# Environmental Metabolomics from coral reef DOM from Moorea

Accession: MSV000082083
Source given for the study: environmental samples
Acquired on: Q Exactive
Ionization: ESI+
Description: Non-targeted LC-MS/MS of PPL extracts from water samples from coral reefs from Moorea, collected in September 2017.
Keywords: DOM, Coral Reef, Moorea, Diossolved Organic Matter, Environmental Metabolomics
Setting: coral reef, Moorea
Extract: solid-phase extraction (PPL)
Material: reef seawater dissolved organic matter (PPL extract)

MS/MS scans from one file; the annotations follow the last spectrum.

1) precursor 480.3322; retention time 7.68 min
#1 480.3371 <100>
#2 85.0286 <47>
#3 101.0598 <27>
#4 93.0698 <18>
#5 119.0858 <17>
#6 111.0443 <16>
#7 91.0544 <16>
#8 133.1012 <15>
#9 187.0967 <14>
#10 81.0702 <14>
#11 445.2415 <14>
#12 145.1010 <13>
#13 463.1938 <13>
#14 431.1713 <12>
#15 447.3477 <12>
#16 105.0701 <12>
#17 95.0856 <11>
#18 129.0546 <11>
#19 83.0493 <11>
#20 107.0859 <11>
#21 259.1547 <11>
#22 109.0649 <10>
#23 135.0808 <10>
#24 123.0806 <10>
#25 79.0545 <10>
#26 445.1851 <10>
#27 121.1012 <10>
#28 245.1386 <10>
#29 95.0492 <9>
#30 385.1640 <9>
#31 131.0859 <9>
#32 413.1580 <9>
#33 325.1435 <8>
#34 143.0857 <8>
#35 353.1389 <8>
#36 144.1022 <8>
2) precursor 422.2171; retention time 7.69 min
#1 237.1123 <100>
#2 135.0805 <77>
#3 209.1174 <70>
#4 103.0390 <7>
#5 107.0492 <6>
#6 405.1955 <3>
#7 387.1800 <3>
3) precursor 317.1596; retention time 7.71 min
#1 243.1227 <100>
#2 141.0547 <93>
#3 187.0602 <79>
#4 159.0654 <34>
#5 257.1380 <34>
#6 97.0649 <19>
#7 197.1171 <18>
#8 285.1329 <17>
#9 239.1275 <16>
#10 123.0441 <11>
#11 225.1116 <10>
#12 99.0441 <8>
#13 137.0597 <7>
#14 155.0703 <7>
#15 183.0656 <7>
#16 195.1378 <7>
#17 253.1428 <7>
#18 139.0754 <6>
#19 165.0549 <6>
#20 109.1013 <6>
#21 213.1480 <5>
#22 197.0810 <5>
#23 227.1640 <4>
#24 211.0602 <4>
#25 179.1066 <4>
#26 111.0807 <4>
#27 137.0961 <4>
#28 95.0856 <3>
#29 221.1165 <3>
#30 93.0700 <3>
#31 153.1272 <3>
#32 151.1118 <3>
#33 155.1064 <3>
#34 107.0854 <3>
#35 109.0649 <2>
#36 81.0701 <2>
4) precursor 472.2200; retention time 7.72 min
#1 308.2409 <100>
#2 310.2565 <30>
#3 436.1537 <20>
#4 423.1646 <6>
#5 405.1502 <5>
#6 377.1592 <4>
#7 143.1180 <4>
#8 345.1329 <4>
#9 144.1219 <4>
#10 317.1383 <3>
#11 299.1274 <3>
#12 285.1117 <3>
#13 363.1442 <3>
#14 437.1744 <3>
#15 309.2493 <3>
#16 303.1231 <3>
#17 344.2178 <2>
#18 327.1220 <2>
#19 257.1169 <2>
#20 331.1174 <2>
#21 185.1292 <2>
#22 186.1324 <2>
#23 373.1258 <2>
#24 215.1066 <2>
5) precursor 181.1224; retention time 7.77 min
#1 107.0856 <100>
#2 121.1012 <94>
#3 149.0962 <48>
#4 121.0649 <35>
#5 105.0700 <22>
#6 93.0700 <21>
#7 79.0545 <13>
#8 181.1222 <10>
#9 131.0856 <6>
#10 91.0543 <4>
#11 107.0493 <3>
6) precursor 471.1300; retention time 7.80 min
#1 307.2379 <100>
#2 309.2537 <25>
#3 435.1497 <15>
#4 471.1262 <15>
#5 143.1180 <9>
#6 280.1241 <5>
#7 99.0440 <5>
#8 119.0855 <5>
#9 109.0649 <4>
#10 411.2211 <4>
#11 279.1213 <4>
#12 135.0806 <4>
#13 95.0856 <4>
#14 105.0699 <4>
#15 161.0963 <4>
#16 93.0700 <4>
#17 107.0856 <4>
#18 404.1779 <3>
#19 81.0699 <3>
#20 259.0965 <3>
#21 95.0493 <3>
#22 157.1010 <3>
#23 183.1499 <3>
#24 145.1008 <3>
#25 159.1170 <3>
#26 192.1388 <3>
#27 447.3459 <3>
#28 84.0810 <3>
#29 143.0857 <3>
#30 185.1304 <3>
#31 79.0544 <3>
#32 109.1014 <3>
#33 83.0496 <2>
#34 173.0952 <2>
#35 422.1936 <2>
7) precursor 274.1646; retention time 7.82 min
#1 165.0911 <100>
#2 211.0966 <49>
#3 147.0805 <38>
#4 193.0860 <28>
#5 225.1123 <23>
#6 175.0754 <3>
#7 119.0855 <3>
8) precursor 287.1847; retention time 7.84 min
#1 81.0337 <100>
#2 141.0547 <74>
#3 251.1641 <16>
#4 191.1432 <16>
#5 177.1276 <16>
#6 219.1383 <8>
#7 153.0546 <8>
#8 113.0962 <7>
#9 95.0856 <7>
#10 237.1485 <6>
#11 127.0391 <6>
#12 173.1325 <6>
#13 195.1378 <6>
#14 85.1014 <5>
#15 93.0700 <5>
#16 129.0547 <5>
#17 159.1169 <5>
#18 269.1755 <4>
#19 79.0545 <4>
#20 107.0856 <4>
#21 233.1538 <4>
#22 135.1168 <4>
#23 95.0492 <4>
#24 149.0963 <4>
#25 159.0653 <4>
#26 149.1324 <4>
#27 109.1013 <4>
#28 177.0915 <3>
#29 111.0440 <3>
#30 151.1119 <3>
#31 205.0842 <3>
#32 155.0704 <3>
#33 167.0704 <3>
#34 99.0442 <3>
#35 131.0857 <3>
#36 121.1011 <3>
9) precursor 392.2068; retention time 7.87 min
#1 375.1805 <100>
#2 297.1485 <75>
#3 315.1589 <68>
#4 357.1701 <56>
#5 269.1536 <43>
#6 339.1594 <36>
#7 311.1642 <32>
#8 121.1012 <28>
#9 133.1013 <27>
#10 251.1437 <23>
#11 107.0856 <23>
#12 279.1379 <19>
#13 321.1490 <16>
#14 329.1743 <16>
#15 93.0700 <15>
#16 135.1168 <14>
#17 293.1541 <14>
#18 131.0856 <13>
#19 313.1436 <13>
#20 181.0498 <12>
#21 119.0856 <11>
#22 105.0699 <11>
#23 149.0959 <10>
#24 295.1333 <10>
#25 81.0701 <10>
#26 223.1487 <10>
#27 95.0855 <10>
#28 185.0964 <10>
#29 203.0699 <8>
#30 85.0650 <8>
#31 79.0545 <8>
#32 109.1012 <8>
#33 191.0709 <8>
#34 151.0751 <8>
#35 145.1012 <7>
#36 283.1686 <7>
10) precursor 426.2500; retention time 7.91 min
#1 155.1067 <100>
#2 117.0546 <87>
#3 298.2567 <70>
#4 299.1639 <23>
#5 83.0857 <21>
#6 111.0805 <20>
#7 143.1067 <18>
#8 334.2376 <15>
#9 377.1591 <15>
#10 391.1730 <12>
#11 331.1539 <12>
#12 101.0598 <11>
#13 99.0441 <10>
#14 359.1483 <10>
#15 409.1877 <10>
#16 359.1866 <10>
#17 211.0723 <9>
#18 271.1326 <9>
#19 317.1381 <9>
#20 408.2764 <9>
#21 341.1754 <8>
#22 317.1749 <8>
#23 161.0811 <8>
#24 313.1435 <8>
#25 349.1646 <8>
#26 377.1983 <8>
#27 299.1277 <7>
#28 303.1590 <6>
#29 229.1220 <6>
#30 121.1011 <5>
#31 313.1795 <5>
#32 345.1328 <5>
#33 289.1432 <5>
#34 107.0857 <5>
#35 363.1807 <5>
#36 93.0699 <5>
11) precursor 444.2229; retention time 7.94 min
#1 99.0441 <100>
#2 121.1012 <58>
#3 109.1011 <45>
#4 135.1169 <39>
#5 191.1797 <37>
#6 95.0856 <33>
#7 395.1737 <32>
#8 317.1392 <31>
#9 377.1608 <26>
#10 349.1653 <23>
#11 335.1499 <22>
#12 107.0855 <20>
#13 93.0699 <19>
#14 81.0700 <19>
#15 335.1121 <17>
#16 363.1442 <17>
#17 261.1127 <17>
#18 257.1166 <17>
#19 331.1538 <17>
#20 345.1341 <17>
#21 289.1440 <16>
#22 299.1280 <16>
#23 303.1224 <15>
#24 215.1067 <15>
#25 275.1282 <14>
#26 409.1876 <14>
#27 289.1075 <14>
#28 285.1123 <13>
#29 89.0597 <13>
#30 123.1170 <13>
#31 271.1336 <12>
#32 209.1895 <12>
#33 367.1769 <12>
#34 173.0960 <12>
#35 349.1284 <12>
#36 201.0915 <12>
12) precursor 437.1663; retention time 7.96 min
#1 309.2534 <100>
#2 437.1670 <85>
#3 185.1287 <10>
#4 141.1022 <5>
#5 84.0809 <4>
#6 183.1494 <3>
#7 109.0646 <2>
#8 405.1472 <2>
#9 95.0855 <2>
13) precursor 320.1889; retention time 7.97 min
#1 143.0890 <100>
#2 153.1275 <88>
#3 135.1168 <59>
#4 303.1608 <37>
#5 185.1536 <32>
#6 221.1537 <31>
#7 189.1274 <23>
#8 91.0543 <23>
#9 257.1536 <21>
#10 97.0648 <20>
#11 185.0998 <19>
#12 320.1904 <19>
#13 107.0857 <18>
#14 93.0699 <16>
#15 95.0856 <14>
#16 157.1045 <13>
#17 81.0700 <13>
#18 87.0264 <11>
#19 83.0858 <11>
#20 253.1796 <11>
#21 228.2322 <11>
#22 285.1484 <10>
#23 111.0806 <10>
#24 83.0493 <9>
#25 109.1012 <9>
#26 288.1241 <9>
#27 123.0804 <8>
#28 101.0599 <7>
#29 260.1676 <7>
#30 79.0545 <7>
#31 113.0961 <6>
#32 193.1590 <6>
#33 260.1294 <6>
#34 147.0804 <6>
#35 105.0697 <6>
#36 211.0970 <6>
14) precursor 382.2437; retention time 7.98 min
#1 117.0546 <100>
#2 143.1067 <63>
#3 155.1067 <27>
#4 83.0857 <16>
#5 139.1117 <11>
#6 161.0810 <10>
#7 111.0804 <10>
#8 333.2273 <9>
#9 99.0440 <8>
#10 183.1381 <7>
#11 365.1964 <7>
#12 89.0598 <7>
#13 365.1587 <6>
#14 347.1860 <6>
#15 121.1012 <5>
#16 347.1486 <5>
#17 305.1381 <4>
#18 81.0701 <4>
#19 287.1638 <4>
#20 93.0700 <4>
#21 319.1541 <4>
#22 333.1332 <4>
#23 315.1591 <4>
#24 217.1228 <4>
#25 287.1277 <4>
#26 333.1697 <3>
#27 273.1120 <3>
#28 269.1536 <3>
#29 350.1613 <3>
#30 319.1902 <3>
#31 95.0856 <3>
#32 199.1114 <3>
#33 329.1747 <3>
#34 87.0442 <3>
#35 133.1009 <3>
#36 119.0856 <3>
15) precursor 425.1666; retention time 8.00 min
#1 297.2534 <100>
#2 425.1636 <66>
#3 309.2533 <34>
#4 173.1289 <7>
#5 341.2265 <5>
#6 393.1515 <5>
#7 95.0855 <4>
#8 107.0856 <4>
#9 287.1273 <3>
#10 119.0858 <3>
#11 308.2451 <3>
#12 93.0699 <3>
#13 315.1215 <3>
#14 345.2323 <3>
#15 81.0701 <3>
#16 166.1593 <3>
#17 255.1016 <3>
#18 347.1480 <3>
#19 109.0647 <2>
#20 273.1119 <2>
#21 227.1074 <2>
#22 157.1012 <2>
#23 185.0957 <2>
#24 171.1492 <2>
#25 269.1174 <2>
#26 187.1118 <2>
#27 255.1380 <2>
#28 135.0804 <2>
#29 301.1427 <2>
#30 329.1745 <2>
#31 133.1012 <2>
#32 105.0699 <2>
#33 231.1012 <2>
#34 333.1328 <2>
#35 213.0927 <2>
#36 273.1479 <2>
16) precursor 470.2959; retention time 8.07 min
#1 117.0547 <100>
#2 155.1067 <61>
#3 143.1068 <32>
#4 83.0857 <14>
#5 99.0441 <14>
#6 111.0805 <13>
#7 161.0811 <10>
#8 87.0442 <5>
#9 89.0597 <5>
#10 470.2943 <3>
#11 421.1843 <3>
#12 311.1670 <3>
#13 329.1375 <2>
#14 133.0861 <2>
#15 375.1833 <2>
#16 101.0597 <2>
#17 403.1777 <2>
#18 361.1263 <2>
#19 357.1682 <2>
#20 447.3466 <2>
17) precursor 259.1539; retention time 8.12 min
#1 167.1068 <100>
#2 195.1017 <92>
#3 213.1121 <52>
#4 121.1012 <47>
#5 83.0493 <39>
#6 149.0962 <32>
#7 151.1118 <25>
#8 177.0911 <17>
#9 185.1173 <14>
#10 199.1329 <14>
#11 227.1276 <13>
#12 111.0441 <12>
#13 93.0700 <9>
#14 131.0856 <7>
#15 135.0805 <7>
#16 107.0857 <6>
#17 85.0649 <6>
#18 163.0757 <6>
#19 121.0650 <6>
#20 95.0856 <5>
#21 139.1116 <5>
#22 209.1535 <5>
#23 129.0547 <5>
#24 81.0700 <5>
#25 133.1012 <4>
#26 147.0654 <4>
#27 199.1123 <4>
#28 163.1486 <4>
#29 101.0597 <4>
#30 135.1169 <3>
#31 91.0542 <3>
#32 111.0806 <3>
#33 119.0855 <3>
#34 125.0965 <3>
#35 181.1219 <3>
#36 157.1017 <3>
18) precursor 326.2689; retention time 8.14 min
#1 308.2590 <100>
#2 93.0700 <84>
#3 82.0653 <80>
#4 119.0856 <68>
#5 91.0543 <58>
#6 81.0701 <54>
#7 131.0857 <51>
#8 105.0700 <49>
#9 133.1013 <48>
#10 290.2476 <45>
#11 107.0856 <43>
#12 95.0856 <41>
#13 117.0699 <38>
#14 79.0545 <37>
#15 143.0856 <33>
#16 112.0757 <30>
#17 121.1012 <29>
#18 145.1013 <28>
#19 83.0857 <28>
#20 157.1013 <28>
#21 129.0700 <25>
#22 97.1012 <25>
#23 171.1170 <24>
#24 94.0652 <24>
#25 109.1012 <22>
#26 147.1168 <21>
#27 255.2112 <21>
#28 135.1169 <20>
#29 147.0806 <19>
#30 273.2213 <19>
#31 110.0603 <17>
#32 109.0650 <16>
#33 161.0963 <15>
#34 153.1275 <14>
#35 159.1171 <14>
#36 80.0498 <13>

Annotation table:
1 (480.3322): acylcarnitine; CAR 20:4;O2; C27H45NO6; [M+H]+.
Annotated peaks: m/z 79.0545 C6H7+; m/z 81.0702 C6H9+; m/z 83.0493 C5H7O+; m/z 85.0286 C4H5O2+; m/z 91.0544 C7H7+; m/z 93.0698 C7H9+; m/z 95.0492 C6H7O+; m/z 95.0856 C7H11+; m/z 101.0598 C5H9O2+; m/z 105.0701 C8H9+; m/z 107.0859 C8H11+; m/z 109.0649 C7H9O+; m/z 111.0443 C6H7O2+; m/z 119.0858 C9H11+; m/z 121.1012 C9H13+; m/z 123.0806 C8H11O+; m/z 129.0546 C6H9O3+; m/z 131.0859 C10H11+; m/z 133.1012 C10H13+; m/z 135.0808 C9H11O+; m/z 143.0857 C11H11+; m/z 144.1022 C7H14NO2+; m/z 145.1010 C11H13+; m/z 187.0967 C9H15O4+; m/z 245.1386 C12H21O5+; m/z 259.1547 C13H23O5+; m/z 480.3371 C27H46NO6+ (precursor)
2 (422.2171): Level 3: related to the [M+NH4]+ ion of Bisphenol A (2,3-dihydroxypropyl) glycidyl ether, CC(C)(c1ccc(OCC(O)CO)cc1)c1ccc(OCC2CO2)cc1, with +CH2O2 (+46.0055 Da). Likely C22H28O7, observed as [M+NH4]+. Treat the relationship as a lead only.
Annotated peaks: m/z 107.0492 C7H7O+; m/z 135.0805 C9H11O+; m/z 209.1174 C12H17O3+; m/z 237.1123 C13H17O4+; m/z 387.1800 C22H27O6+
3 (317.1596): C15H25O7+; most likely C15H24O7 as [M+H]+. No structure assigned. Confidence 0.90.
Annotated peaks: m/z 97.0649 C6H9O+; m/z 99.0441 C5H7O2+; m/z 109.1013 C8H13+; m/z 123.0441 C7H7O2+; m/z 137.0597 C8H9O2+; m/z 139.0754 C8H11O2+; m/z 141.0547 C7H9O3+; m/z 155.0703 C8H11O3+; m/z 159.0654 C7H11O4+; m/z 165.0549 C9H9O3+; m/z 183.0656 C9H11O4+; m/z 187.0602 C8H11O5+; m/z 195.1378 C12H19O2+; m/z 197.0810 C10H13O4+; m/z 197.1171 C11H17O3+; m/z 213.1480 C12H21O3+; m/z 225.1116 C12H17O4+; m/z 227.1640 C13H23O3+; m/z 239.1275 C13H19O4+; m/z 243.1227 C12H19O5+; m/z 253.1428 C14H21O4+; m/z 257.1380 C13H21O5+; m/z 285.1329 C14H21O6+
4 (472.2200): Unassigned.
5 (181.1224): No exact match. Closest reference: Methyl jasmonate, CCC=CCC1C(=O)CCC1CC(=O)OC ([M+H-H2O]+ 207.1380), shifted by -26.0157 (-C2H2). Ion formula C11H17O2+. The formula is firmer than the structure.
Annotated peaks: m/z 79.0545 C6H7+; m/z 91.0543 C7H7+; m/z 93.0700 C7H9+; m/z 105.0700 C8H9+; m/z 107.0493 C7H7O+; m/z 107.0856 C8H11+; m/z 121.1012 C9H13+; m/z 131.0856 C10H11+; m/z 149.0962 C10H13O+; m/z 181.1222 C11H17O2+ (precursor)
6 (471.1300): No confident match or formula.
7 (274.1646): C13H24NO5+; most likely C13H20O5 as [M+NH4]+. No structure assigned. Confidence 0.99.
Annotated peaks: m/z 147.0805 C10H11O+; m/z 165.0911 C10H13O2+; m/z 193.0860 C11H13O3+; m/z 211.0966 C11H15O4+; m/z 225.1123 C12H17O4+
8 (287.1847): Ion formula C15H27O5+; adduct and structure open. Another ion of the same compound would help confirm this.
Annotated peaks: m/z 79.0545 C6H7+; m/z 81.0337 C5H5O+; m/z 85.1014 C6H13+; m/z 93.0700 C7H9+; m/z 95.0856 C7H11+; m/z 107.0856 C8H11+; m/z 113.0962 C7H13O+; m/z 127.0391 C6H7O3+; m/z 129.0547 C6H9O3+; m/z 141.0547 C7H9O3+; m/z 153.0546 C8H9O3+; m/z 159.1169 C12H15+; m/z 173.1325 C13H17+; m/z 177.1276 C12H17O+; m/z 191.1432 C13H19O+; m/z 195.1378 C12H19O2+; m/z 219.1383 C14H19O2+; m/z 237.1485 C14H21O3+; m/z 251.1641 C15H23O3+; m/z 269.1755 C15H25O4+
9 (392.2068): C21H30NO6+; most likely C21H26O6 as [M+NH4]+. No structure assigned. Confidence 0.99.
Annotated peaks: m/z 79.0545 C6H7+; m/z 81.0701 C6H9+; m/z 85.0650 C5H9O+; m/z 93.0700 C7H9+; m/z 95.0855 C7H11+; m/z 105.0699 C8H9+; m/z 107.0856 C8H11+; m/z 109.1012 C8H13+; m/z 119.0856 C9H11+; m/z 121.1012 C9H13+; m/z 131.0856 C10H11+; m/z 133.1013 C10H13+; m/z 135.1168 C10H15+; m/z 145.1012 C11H13+; m/z 149.0959 C10H13O+; m/z 151.0751 C9H11O2+; m/z 181.0498 C9H9O4+; m/z 185.0964 C13H13O+; m/z 191.0709 C11H11O3+; m/z 203.0699 C12H11O3+; m/z 223.1487 C17H19+; m/z 251.1437 C18H19O+; m/z 269.1536 C18H21O2+; m/z 279.1379 C19H19O2+; m/z 283.1686 C19H23O2+; m/z 293.1541 C20H21O2+; m/z 295.1333 C19H19O3+; m/z 297.1485 C19H21O3+; m/z 311.1642 C20H23O3+; m/z 313.1436 C19H21O4+; m/z 315.1589 C19H23O4+; m/z 321.1490 C21H21O3+; m/z 329.1743 C20H25O4+; m/z 339.1594 C21H23O4+; m/z 357.1701 C21H25O5+; m/z 375.1805 C21H27O6+
10 (426.2500): C22H36NO7+; most likely C22H32O7 as [M+NH4]+. No structure assigned. Confidence 0.93.
Annotated peaks: m/z 83.0857 C6H11+; m/z 93.0699 C7H9+; m/z 99.0441 C5H7O2+; m/z 101.0598 C5H9O2+; m/z 107.0857 C8H11+; m/z 111.0805 C7H11O+; m/z 117.0546 C5H9O3+; m/z 121.1011 C9H13+; m/z 143.1067 C8H15O2+; m/z 155.1067 C9H15O2+; m/z 161.0811 C7H13O4+; m/z 229.1220 C15H17O2+; m/z 299.1639 C19H23O3+; m/z 313.1435 C19H21O4+; m/z 313.1795 C20H25O3+; m/z 317.1749 C19H25O4+; m/z 331.1539 C19H23O5+; m/z 334.2376 C20H32NO3+; m/z 341.1754 C21H25O4+; m/z 349.1646 C19H25O6+; m/z 359.1866 C21H27O5+; m/z 363.1807 C20H27O6+
11 (444.2229): C21H34NO9+; most likely C21H30O9 as [M+NH4]+. No structure assigned.
Annotated peaks: m/z 81.0700 C6H9+; m/z 89.0597 C4H9O2+; m/z 93.0699 C7H9+; m/z 95.0856 C7H11+; m/z 99.0441 C5H7O2+; m/z 107.0855 C8H11+; m/z 109.1011 C8H13+; m/z 121.1012 C9H13+; m/z 123.1170 C9H15+; m/z 135.1169 C10H15+; m/z 173.0960 C12H13O+; m/z 191.1797 C14H23+; m/z 201.0915 C13H13O2+; m/z 209.1895 C14H25O+; m/z 215.1067 C14H15O2+; m/z 299.1280 C18H19O4+; m/z 317.1392 C18H21O5+; m/z 331.1538 C19H23O5+; m/z 335.1499 C18H23O6+; m/z 345.1341 C19H21O6+; m/z 349.1284 C18H21O7+; m/z 349.1653 C19H25O6+; m/z 363.1442 C19H23O7+; m/z 377.1608 C20H25O7+
12 (437.1663): No annotation.
13 (320.1889): Ion formula C15H30NO4S+; adduct and structure open.
Annotated peaks: m/z 79.0545 C6H7+; m/z 81.0700 C6H9+; m/z 83.0493 C5H7O+; m/z 83.0858 C6H11+; m/z 87.0264 C4H7S+; m/z 91.0543 C7H7+; m/z 93.0699 C7H9+; m/z 95.0856 C7H11+; m/z 97.0648 C6H9O+; m/z 101.0599 C5H9O2+; m/z 105.0697 C8H9+; m/z 107.0857 C8H11+; m/z 109.1012 C8H13+; m/z 111.0806 C7H11O+; m/z 113.0961 C7H13O+; m/z 123.0804 C8H11O+; m/z 135.1168 C10H15+; m/z 143.0890 C8H15S+; m/z 147.0804 C10H11O+; m/z 153.1275 C10H17O+; m/z 157.1045 C9H17S+; m/z 185.0998 C10H17OS+; m/z 185.1536 C11H21O2+; m/z 189.1274 C13H17O+; m/z 193.1590 C13H21O+; m/z 221.1537 C14H21O2+; m/z 228.2322 C14H30NO+; m/z 253.1796 C15H25O3+; m/z 260.1676 C13H26NO2S+; m/z 320.1904 C15H30NO4S+ (precursor)
14 (382.2437): C17H36NO8+; most likely C17H32O8 as [M+NH4]+. No structure assigned. Likely class: Carboxylic acids and derivatives. Confidence 0.93.
Annotated peaks: m/z 81.0701 C6H9+; m/z 83.0857 C6H11+; m/z 89.0598 C4H9O2+; m/z 93.0700 C7H9+; m/z 99.0440 C5H7O2+; m/z 111.0804 C7H11O+; m/z 117.0546 C5H9O3+; m/z 121.1012 C9H13+; m/z 139.1117 C9H15O+; m/z 143.1067 C8H15O2+; m/z 155.1067 C9H15O2+; m/z 161.0810 C7H13O4+; m/z 183.1381 C11H19O2+
15 (425.1666): Not annotated.
16 (470.2959): C21H44NO10+; most likely C21H40O10 as [M+NH4]+. No structure assigned. Confidence 0.97.
Ranked candidates for C21H40O10 [M+NH4]+: COC(=O)CCCCCCOCCOCCOCCOCCOCCOCC(=O)OC (in silico) 10%; other 90%
Annotated peaks: m/z 83.0857 C6H11+; m/z 87.0442 C4H7O2+; m/z 89.0597 C4H9O2+; m/z 99.0441 C5H7O2+; m/z 111.0805 C7H11O+; m/z 117.0547 C5H9O3+; m/z 143.1068 C8H15O2+; m/z 155.1067 C9H15O2+; m/z 161.0811 C7H13O4+; m/z 470.2943 C21H44NO10+ (precursor)
17 (259.1539): C13H23O5+; most likely C13H22O5 as [M+H]+. No structure assigned. Confidence 0.96.
Ranked candidates for C13H22O5 [M+H]+: dimethyl 4-oxoundecanedioate, COC(=O)CCCCCCC(=O)CCC(=O)OC 14%; other 86%
Annotated peaks: m/z 81.0700 C6H9+; m/z 83.0493 C5H7O+; m/z 85.0649 C5H9O+; m/z 93.0700 C7H9+; m/z 95.0856 C7H11+; m/z 107.0857 C8H11+; m/z 111.0441 C6H7O2+; m/z 121.0650 C8H9O+; m/z 121.1012 C9H13+; m/z 129.0547 C6H9O3+; m/z 131.0856 C10H11+; m/z 133.1012 C10H13+; m/z 135.0805 C9H11O+; m/z 139.1116 C9H15O+; m/z 149.0962 C10H13O+; m/z 151.1118 C10H15O+; m/z 163.0757 C10H11O2+; m/z 167.1068 C10H15O2+; m/z 177.0911 C11H13O2+; m/z 185.1173 C10H17O3+; m/z 195.1017 C11H15O3+; m/z 199.1329 C11H19O3+; m/z 213.1121 C11H17O4+; m/z 227.1276 C12H19O4+
18 (326.2689): Ion formula C19H36NO3+; adduct and structure open. Confidence 1.00.
Annotated peaks: m/z 79.0545 C6H7+; m/z 80.0498 C5H6N+; m/z 81.0701 C6H9+; m/z 82.0653 C5H8N+; m/z 83.0857 C6H11+; m/z 91.0543 C7H7+; m/z 93.0700 C7H9+; m/z 94.0652 C6H8N+; m/z 95.0856 C7H11+; m/z 97.1012 C7H13+; m/z 105.0700 C8H9+; m/z 107.0856 C8H11+; m/z 109.0650 C7H9O+; m/z 109.1012 C8H13+; m/z 110.0603 C6H8NO+; m/z 112.0757 C6H10NO+; m/z 117.0699 C9H9+; m/z 119.0856 C9H11+; m/z 121.1012 C9H13+; m/z 129.0700 C10H9+; m/z 131.0857 C10H11+; m/z 133.1013 C10H13+; m/z 135.1169 C10H15+; m/z 143.0856 C11H11+; m/z 145.1013 C11H13+; m/z 147.0806 C10H11O+; m/z 147.1168 C11H15+; m/z 153.1275 C10H17O+; m/z 157.1013 C12H13+; m/z 159.1171 C12H15+; m/z 161.0963 C11H13O+; m/z 171.1170 C13H15+; m/z 255.2112 C19H27+; m/z 273.2213 C19H29O+; m/z 290.2476 C19H32NO+; m/z 308.2590 C19H34NO2+
